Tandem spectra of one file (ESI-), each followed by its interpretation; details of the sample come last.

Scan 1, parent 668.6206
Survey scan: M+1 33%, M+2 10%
93.9099  4
102.0674  5
168.0399  4
364.3589  11 C24H46NO-
622.6143  100 C40H80NO3- loss of CH2O2
-> Composition C41H82NO5-; not identified further. Class: Sphingolipids. Estimated probability 0.99. Eluted at 13.3 min. CE 25.

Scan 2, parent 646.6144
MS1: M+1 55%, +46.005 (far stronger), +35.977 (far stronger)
102.9551  3
112.9845  1
135.8569  1
237.2221  17 C16H29O-
238.9309  2
263.2382  16 C18H31O-
266.2491  3 C17H32NO-
347.3332  9
364.3582  13 C24H46NO-
365.3423  11 C24H45O2-
390.3743  57 C26H48NO-
390.4127  2
406.3689  9 C26H48NO2-
556.5103  2
598.5939  7 C41H76NO- loss of CH4O2
614.5875  8 C41H76NO2- loss of CH4O
616.6014  13
646.6144  100 precursor
-> Composition C42H80NO3-; not identified further. Class: Sphingolipids. Estimated probability 1.00. Eluted at 13.0 min. CE 25.

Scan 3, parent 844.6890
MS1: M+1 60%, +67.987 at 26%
89.0230  35
101.0230  42
113.0230  18
119.0335  18
120.0757  6
131.0339  6
131.1579  6
281.2477  8 C18H33O2-
339.3257  8 C22H43O2-
378.3747  9 C25H48NO-
480.4669  6
486.3468  6
636.6306  100 C41H82NO3-
757.5715  7
798.6829  69 C47H92NO8- loss of CH2O2
-> Composition C48H94NO10-; not identified further. Class: Sphingolipids. Estimated probability 1.00. Eluted at 12.9 min. CE 25.

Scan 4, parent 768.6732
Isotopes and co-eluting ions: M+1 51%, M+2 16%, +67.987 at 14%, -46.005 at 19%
95.9139  5
159.9117  5
392.2285  6
722.6663  100 C45H88NO5- loss of CH2O2
757.8828  7
-> Composition C46H90NO7-; not identified further. Estimated probability 0.98. Eluted at 13.5 min. CE 25.

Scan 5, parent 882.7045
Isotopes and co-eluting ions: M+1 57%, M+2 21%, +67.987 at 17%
83.0119  5
85.0274  6
89.0230  47
92.9680  4
101.0231  51
113.0232  30
119.0336  30
131.0335  4
143.0343  7 C6H7O4-
161.0448  8 C6H9O5-
179.0554  15 C6H11O6-
375.3641  3
393.3727  9 C26H49O2-
418.4040  7
626.6227  5 C43H80NO-
656.6386  3
674.6454  100 C44H84NO3-
836.6981  70 C50H94NO8- loss of CH2O2
-> Composition C51H96NO10-; not identified further. Class: Sphingolipids. Estimated probability 1.00. Eluted at 13.0 min. CE 25.

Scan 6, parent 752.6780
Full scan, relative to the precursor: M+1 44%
189.1518  18 C13H19N-•
353.9846  28
438.8707  20
494.4961  23
706.6713  100 C45H88NO4- loss of CH2O2
-> Composition C46H90NO6-; not identified further. Estimated probability 0.95. Eluted at 14.0 min. CE 25.

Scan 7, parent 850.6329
77.1022  5
140.0106  8
140.1238  4
259.2423  5 C19H31-
279.0056  5 C12H8O6P-
303.2332  100 C20H31O2-
367.3576  49 C24H47O2-
376.0076  5
564.4080  10
619.5663  6 C40H75O4-
747.2521  5
800.6779  6
828.0485  4
850.6318  19 precursor
-> C49H89NO8P-; most likely C49H90NO8P as [M-H]-. No structure assigned. Class: Glycerophospholipids. Estimated probability 0.97. Eluted at 13.1 min. CE 25.

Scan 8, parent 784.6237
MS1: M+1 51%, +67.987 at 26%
106.0825  5
215.9299  5
281.2489  6 C18H33O2-
309.2808  7 C20H37O2-
337.3112  100 C22H41O2-
365.3427  20 C24H45O2-
464.3143  6 C23H47NO6P-
485.5524  5
784.6202  20 precursor
-> C45H87NO7P-; most likely C45H88NO7P as [M-H]-. No structure assigned. Class: Glycerophospholipids. Estimated probability 0.96. Eluted at 13.6 min. CE 25.

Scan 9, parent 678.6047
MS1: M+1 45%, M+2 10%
99.8720  6
193.2180  6
350.3413  10
376.3599  11
574.8978  8
602.5920  9
632.5995  100 C41H78NO3- loss of CH2O2
-> Composition C42H80NO5-; not identified further. Class: Sphingolipids. Estimated probability 1.00. Eluted at 12.4 min. CE 25.

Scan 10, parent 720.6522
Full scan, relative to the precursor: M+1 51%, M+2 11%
315.9456  6
361.9190  6
418.4057  13 C28H52NO-
430.4064  7 C29H52NO-
532.5119  6
642.6152  6
644.6298  7
674.6446  100 C44H84NO3- loss of CH2O2
694.4188  7
-> Composition C45H86NO5-; not identified further. Class: Sphingolipids. Estimated probability 1.00. Eluted at 13.9 min. CE 25.

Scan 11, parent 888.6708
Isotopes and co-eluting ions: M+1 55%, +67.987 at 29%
76.9315  10
85.8843  11
166.8806  10
183.0020  11
253.2171  22 C16H29O2-
255.2327  63 C16H31O2-
281.2488  95 C18H33O2-
283.2639  27 C18H35O2-
309.2790  14 C20H37O2-
337.3123  75
339.3250  18
365.3429  80 C24H45O2-
367.3583  14 C24H47O2-
526.2382  12
699.9113  14
828.6486  100 C47H91NO8P- loss of C2H4O2
-> phosphatidylcholine; PC 40:1; C48H94NO8P; [M+HCOO]-. Eluted at 12.9 min. CE 25.

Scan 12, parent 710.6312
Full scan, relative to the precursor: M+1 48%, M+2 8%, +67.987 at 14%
95.1312  4
105.1225  4
230.9400  5
267.2329  11 C17H31O2-
279.2336  6 C18H31O2-
323.2652  4
365.3445  8
392.3904  8 C26H50NO-
408.3843  17 C26H50NO2-
415.2818  5
420.3855  16 C27H50NO2-
634.6119  16
664.6245  100 C42H82NO4- loss of CH2O2
-> Composition C43H84NO6-; not identified further. Class: Sphingolipids. Estimated probability 1.00. Eluted at 12.4 min. CE 25.

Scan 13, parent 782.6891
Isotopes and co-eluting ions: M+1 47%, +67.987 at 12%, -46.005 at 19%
102.9549  6
112.9842  6
119.8761  5
238.9312  7
315.0567  5
706.6725  6 C45H88NO4- loss of C2H4O3
736.6834  100 C46H90NO5- loss of CH2O2
-> Composition C47H92NO7-; not identified further. Class: Sphingolipids. Estimated probability 0.96. Eluted at 13.9 min. CE 25.

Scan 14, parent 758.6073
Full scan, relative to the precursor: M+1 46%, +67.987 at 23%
162.8923  5
281.2491  16 C18H33O2-
288.1997  3
309.2438  3
309.2800  100 C20H37O2-
310.2843  3
311.2923  4
337.3112  55 C22H41O2-
438.2985  4
448.3206  3
466.3287  6
758.6075  39 precursor
-> Composition C43H85NO7P-; not identified further. Estimated probability 1.00. Eluted at 12.7 min. CE 25.

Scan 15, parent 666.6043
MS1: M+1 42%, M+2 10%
152.9951  6
235.2075  3
237.2219  4
241.2166  16 C15H29O2-
263.2380  6 C18H31O-
288.2917  6 C17H38NO2-
331.0432  2
338.3438  5
364.3577  12 C24H46NO-
377.2108  7
380.3585  3
392.3887  4 C26H50NO-
395.2176  3
588.5681  4
590.5894  5 C39H76NO2- loss of C2H4O3
620.4948  4
620.5984  100 C40H78NO3- loss of CH2O2
625.4739  2
-> Composition C41H80NO5-; not identified further. Class: Sphingolipids. Estimated probability 1.00. Eluted at 13.1 min. CE 25.

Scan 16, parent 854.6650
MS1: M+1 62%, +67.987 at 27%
78.9172  3
140.0105  3
242.8560  2
242.9443  3
258.9683  2
281.2486  100 C18H33O2-
281.2801  3
286.0539  3
309.2797  4
353.7217  2
391.3560  2
393.3741  33 C26H49O2-
590.4220  5
825.1707  3
854.6577  16 precursor
-> Head-group and chain ions give phosphatidylethanolamine: PE 18:1_26:1, C49H94NO8P, [M-H]-. Eluted at 13.9 min. CE 25.

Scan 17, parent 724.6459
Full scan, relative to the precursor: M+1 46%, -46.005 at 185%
75.0068  10
101.1063  7
112.9841  26
198.1503  7 C11H20NO2-
248.1205  7
248.9596  25
316.9481  14
368.2975  12
678.6407  100 C43H84NO4- loss of CH2O2
722.7098  8
-> Composition C44H86NO6-; not identified further. Estimated probability 0.99. Eluted at 14.1 min. CE 25.

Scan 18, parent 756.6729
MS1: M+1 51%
78.9641  7
198.1354  7
267.2341  9
296.1536  9
383.3503  8
438.3946  8 C27H52NO3-
670.6138  9 C44H80NO3- loss of CH10O4
710.6680  100 C44H88NO5- loss of CH2O2
721.5128  8
-> Composition C45H90NO7-; not identified further. Class: Sphingolipids. Estimated probability 0.98. Eluted at 14.1 min. CE 25.

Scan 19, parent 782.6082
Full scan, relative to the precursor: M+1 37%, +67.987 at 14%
96.0903  11
112.9839  54
165.9080  12
212.0388  12
254.2974  13
281.2497  29
333.1727  13
335.2965  32
337.3114  100 C22H41O2-
349.3917  13
363.3266  68 C24H43O2-
455.9193  13
782.6175  29
-> C45H85NO7P-; most likely C45H86NO7P as [M-H]-. No structure assigned. Class: Glycerophospholipids. Estimated probability 0.93. Eluted at 12.6 min. CE 25.

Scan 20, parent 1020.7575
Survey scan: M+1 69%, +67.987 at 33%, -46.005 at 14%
85.0278  9
89.0228  44
101.0229  41
112.9840  9
113.0231  34
117.0894  7
119.0334  23
143.0339  16
161.0448  16 C6H9O5-
179.0552  30 C6H11O6-
277.9152  6
333.3744  6
393.1219  6
650.6465  27 C42H84NO3-
794.6890  8 C48H92NO7-
812.6925  14
974.7526  100 C54H104NO13- loss of CH2O2
-> Composition C55H106NO15-; not identified further. Class: Sphingolipids. Estimated probability 0.98. Eluted at 12.9 min. CE 25.

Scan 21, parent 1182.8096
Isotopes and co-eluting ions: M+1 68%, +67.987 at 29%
87.0067  11
89.0232  35
89.0274  10
101.0231  47
113.0228  36
119.0334  8
143.0341  40 C6H7O4-
161.0447  53 C6H9O5-
179.0552  65 C6H11O6-
179.0688  9
182.1778  7
221.0663  41 C8H13O7-
263.0771  13 C10H15O8-
496.4025  8
650.6436  16
812.7005  33 C48H94NO8-
1027.8154  9
1136.8035  100 C60H114NO18- loss of CH2O2
-> Composition C61H116NO20-; not identified further. Class: Sphingolipids. Estimated probability 0.93. Eluted at 12.7 min. CE 25.

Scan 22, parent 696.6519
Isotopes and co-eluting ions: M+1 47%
349.3477  4 C24H45O-
367.3581  3 C24H47O2-
392.3900  12 C26H50NO-
408.3840  2 C26H50NO2-
602.6219  4
618.6201  4
650.6459  100 C42H84NO3- loss of CH2O2
-> [M+HCOO]- of Cer 42:0;O2, C42H85NO3; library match, given at the level the spectrum supports. Belongs to ceramide. Eluted at 14.4 min. CE 25.

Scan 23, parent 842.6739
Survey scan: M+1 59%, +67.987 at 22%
85.0276  5
89.0230  39
101.0231  41
113.0229  23
119.0337  26
131.0337  5
143.0331  9
161.0452  8 C6H9O5-
179.0554  14 C6H11O6-
265.8478  4
353.3456  7
378.3748  8 C25H48NO-
465.5511  5
553.5432  5
589.1686  5
634.5094  5
634.6143  100 C41H80NO3-
796.6676  74 C47H90NO8- loss of CH2O2
-> Composition C48H92NO10-; not identified further. Estimated probability 0.99. Eluted at 12.5 min. CE 25.

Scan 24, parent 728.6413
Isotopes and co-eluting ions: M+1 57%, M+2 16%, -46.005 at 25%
80.9154  20
182.0152  3
188.9658  4
281.2480  8 C18H33O2-
383.3513  8
426.3931  6
438.3915  6
583.7434  5
636.3506  5
682.6359  100 C42H84NO5- loss of CH2O2
682.7449  3
-> Composition C43H86NO7-; not identified further. Class: Sphingolipids. Estimated probability 1.00. Eluted at 13.1 min. CE 25.

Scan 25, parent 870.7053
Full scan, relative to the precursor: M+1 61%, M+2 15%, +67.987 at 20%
80.9147  19
85.0275  6
89.0229  39
101.0231  51
113.0229  24
119.0338  24
143.0338  8
179.0554  10 C6H11O6-
367.3585  8 C24H47O2-
406.4070  11
534.9902  7
553.5344  6
662.6436  100 C43H84NO3-
824.6989  84 C49H94NO8- loss of CH2O2
-> Composition C50H96NO10-; not identified further. Class: Sphingolipids. Estimated probability 0.99. Eluted at 13.5 min. CE 25.

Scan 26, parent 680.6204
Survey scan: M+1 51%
215.9381  10
230.2028  11
376.3568  20
556.5860  11
634.6139  100 C41H80NO3- loss of CH2O2
-> Composition C42H82NO5-; not identified further. Class: Sphingolipids. Estimated probability 0.98. Eluted at 12.8 min. CE 25.

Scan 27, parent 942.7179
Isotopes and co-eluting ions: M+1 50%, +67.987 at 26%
108.0375  5
112.9842  13
122.1162  5
248.2501  6
281.2197  8
281.2488  100 C18H33O2-
393.3741  45 C26H49O2-
433.5309  6
468.0751  6
686.5031  6
755.1556  7
882.6907  38
-> Head-group and chain ions give phosphatidylcholine: PC 18:1_26:1, C52H100NO8P, [M+HCOO]-. Double-bond positions are not determined. Eluted at 13.9 min. CE 25.

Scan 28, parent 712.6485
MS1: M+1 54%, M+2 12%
90.9282  5
148.8781  5
188.9920  7
267.2328  16 C17H31O2-
344.3465  6
349.2284  5
367.3589  15 C24H47O2-
410.4004  17 C26H52NO2-
422.4007  16 C27H52NO2-
626.2791  5
630.6173  7
666.6390  100 C42H84NO4- loss of CH2O2
-> C43H86NO6-; most likely C42H85NO4 as [M+HCOO]-. No structure assigned. Estimated probability 0.95. Eluted at 13.5 min. CE 25.

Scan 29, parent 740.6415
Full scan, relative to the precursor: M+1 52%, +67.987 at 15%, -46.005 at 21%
82.9883  3
111.1072  3
178.9482  3
285.7860  4
347.7122  3
422.4026  4
432.2872  4
664.6278  4
694.6355  100 C43H84NO5- loss of CH2O2
-> Composition C44H86NO7-; not identified further. Class: Sphingolipids. Estimated probability 0.97. Eluted at 12.4 min. CE 25.

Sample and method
Instrument: Thermo Q Exactive Orbitrap
Preparation in this study: Cell pellets extracted with methanol-chloroform, organic phase dried and reconstituted in 50% isopropanol/acetonitrile; reversed-phase C18 UPLC (CSH), Q Exactive Orbitrap, DDA, positive and negative modes.
Run type: pooled QC
Method: negative ion mode
Sample metadata: sample source: Renal cancer cells (RCC4) Factor Value[Ion; chromatography: Reversed phase; ACQUITY UPLC CSH C18 (150 x 2.1mm,1.7um)
Study: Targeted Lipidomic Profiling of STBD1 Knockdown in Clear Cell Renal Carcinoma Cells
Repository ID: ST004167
